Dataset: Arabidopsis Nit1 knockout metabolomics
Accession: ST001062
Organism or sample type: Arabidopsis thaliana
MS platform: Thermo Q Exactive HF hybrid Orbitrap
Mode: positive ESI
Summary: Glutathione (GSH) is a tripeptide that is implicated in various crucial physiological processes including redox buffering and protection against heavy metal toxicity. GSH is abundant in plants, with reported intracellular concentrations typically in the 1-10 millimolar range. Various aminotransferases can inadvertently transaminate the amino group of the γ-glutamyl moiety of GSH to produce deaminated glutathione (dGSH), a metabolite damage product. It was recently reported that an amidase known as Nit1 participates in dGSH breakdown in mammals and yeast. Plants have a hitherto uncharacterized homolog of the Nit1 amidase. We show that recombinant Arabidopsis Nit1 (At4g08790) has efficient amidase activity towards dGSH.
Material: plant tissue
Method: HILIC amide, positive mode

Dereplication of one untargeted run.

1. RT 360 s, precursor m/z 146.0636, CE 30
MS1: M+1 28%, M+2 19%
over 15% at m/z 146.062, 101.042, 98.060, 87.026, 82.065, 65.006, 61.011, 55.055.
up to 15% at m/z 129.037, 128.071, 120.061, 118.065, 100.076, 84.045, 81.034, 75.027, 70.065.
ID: No confident match or formula.

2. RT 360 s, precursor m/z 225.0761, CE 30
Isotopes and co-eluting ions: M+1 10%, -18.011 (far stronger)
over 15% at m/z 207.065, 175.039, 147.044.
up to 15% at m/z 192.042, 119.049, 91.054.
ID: [M+H]+, C11H12O5, COc1cc(C=CC(=O)O)cc(OC)c1O, Sinapic acid [level 2]. (Phenylpropanoids and polyketides / Cinnamic acids and derivatives).
Assigned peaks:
- m/z 91.054 C7H7+ benzyl/tropylium
- m/z 119.049 C8H7O+
- m/z 147.044 C9H7O2+ coumaroyl acylium
- m/z 175.039 C10H7O3+ (CH6O2 lost)
- m/z 192.042 C10H8O4+•
- m/z 207.065 C11H11O4+ (H2O lost)

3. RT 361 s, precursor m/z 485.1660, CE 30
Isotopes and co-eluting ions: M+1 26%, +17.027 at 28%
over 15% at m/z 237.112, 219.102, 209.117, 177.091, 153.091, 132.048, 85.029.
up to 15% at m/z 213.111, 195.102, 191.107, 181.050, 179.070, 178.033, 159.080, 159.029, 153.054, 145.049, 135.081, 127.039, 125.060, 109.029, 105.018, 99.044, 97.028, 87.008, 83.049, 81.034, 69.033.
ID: Likely formula C22H28O12 ([M+H]+, ion C22H29O12+). Confidence 0.94.
Assigned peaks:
- m/z 85.029 C4H5O2+
- m/z 97.028 C5H5O2+
- m/z 105.018 C3H5O4+
- m/z 109.029 C6H5O2+
- m/z 125.060 C7H9O2+
- m/z 127.039 C6H7O3+
- m/z 135.081 C9H11O+
- m/z 145.049 C6H9O4+
- m/z 153.091 C9H13O2+
- m/z 159.029 C6H7O5+
- m/z 177.091 C11H13O2+
- m/z 179.070 C10H11O3+
- m/z 181.050 C9H9O4+
- m/z 191.107 C12H15O2+
- m/z 195.102 C11H15O3+
- m/z 209.117 C12H17O3+
- m/z 219.102 C13H15O3+
- m/z 237.112 C13H17O4+

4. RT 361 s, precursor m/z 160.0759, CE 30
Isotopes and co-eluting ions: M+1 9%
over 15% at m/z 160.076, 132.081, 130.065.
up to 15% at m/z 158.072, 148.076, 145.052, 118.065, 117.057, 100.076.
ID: Ion formula C10H10NO+; adduct and structure open. Likely class: Indoles and derivatives. Confidence 1.00.
Assigned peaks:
- m/z 117.057 C8H7N+•
- m/z 118.065 C8H8N+ (C2H2O lost)
- m/z 130.065 C9H8N+ (CH2O lost)
- m/z 132.081 C9H10N+ (CO lost)
- m/z 145.052 C9H7NO+•

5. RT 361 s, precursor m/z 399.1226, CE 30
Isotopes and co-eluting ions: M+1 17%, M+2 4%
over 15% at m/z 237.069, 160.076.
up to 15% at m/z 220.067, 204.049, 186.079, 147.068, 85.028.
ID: Likely formula C17H22N2O7S ([M+H]+, ion C17H23N2O7S+). Confidence 0.99.
Candidates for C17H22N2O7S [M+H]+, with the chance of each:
- COc1cccc2[nH]cc(CC(=NO)SC3OC(CO)C(O)C(O)C3O)c12 (49%)
- not listed (51%)
Assigned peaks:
- m/z 85.028 C4H5O2+
- m/z 160.076 C10H10NO+
- m/z 204.049 C11H10NOS+
- m/z 237.069 C11H13N2O2S+

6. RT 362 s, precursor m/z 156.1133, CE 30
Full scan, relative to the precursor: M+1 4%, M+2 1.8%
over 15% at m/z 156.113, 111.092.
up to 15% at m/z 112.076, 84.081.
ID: Likely formula C7H13N3O ([M+H]+, ion C7H14N3O+). Confidence 0.71.
Assigned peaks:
- m/z 84.081 C5H10N+ (C2H4N2O lost)
- m/z 111.092 C6H11N2+ (CH3NO lost)
- m/z 112.076 C6H10NO+ (CH4N2 lost)
- m/z 156.113 precursor

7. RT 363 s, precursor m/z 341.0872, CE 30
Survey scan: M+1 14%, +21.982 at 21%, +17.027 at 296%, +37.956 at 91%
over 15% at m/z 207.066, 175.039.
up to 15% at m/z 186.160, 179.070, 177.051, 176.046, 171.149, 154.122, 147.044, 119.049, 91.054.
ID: Tentative: Sinapoyl malate (C15H16O9, [M+H]+), COc1cc(C=CC(=O)OC(CC(=O)O)C(=O)O)cc(OC)c1O, or a close isomer.
Assigned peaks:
- m/z 91.054 C7H7+
- m/z 119.049 C8H7O+
- m/z 147.044 C9H7O2+
- m/z 175.039 C10H7O3+
- m/z 179.070 C10H11O3+
- m/z 207.066 C11H11O4+

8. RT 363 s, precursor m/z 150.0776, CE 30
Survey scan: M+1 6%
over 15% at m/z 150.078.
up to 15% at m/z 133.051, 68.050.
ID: Likely formula C6H7N5 ([M+H]+, ion C6H8N5+). Confidence 0.96.
Candidates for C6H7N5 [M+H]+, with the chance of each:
- 6-amino-9-methyl-9H-purin-9-ium, CN1C=Nc2c(N)ncnc21 (16%)
- 7-Methyladenine, Cn1cnc2ncnc(N)c21 (16%)
- not listed (68%)
Assigned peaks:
- m/z 68.050 C4H6N+ (C2H2N4 lost)
- m/z 133.051 C6H5N4+ (NH3 lost)
- m/z 150.078 precursor

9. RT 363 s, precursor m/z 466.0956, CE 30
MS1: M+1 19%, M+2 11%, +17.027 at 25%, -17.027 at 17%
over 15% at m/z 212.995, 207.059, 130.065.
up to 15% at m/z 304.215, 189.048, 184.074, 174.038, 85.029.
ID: Likely formula C16H20N2O9S2 ([M+NH4]+, ion C16H24N3O9S2+). Likely class: Organooxygen compounds. Confidence 0.93.
Candidates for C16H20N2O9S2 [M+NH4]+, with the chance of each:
- Indolylmethyl glucosinolate, O=S(=O)(O)ON=C(Cc1c[nH]c2ccccc12)SC1OC(CO)C(O)C(O)C1O (30%)
- O=S(=O)(O)ON=C(Cc1cc2ccccc2[nH]1)SC1OC(CO)C(O)C(O)C1O (5%)
- not listed (65%)
Assigned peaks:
- m/z 130.065 C9H8N+
- m/z 174.038 C10H8NS+
- m/z 207.059 C10H11N2OS+

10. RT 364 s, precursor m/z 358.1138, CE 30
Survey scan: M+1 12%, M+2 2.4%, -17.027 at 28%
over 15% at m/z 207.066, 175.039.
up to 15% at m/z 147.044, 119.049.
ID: Ion formula C15H20NO9+; adduct and structure open. Likely class: Cinnamic acids and derivatives. Confidence 0.99.
Assigned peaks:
- m/z 119.049 C8H7O+
- m/z 147.044 C9H7O2+
- m/z 175.039 C10H7O3+
- m/z 207.066 C11H11O4+

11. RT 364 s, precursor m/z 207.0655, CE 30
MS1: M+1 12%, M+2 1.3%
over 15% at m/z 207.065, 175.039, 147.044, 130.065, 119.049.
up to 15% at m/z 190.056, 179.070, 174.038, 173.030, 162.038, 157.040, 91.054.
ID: Ion formula C11H11O4+; adduct and structure open. Possibly formed in the source. Confidence 1.00.
Assigned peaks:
- m/z 91.054 C7H7+
- m/z 119.049 C8H7O+ (C3H4O3 lost)
- m/z 147.044 C9H7O2+ (C2H4O2 lost)
- m/z 175.039 C10H7O3+ (CH4O lost)
- m/z 179.070 C10H11O3+ (CO lost)
- m/z 207.065 precursor

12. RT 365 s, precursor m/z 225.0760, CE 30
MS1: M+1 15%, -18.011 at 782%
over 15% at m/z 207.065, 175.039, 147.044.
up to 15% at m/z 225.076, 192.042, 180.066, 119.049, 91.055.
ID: Putatively Sinapic acid (C11H12O5, [M+H]+): COc1cc(C=CC(=O)O)cc(OC)c1O. Compound class: Cinnamic acids and derivatives.
Assigned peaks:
- m/z 91.055 C7H7+ benzyl/tropylium
- m/z 119.049 C8H7O+
- m/z 147.044 C9H7O2+ coumaroyl acylium
- m/z 175.039 C10H7O3+ (CH6O2 lost)
- m/z 192.042 C10H8O4+•
- m/z 207.065 C11H11O4+ (H2O lost)
- m/z 225.076 precursor
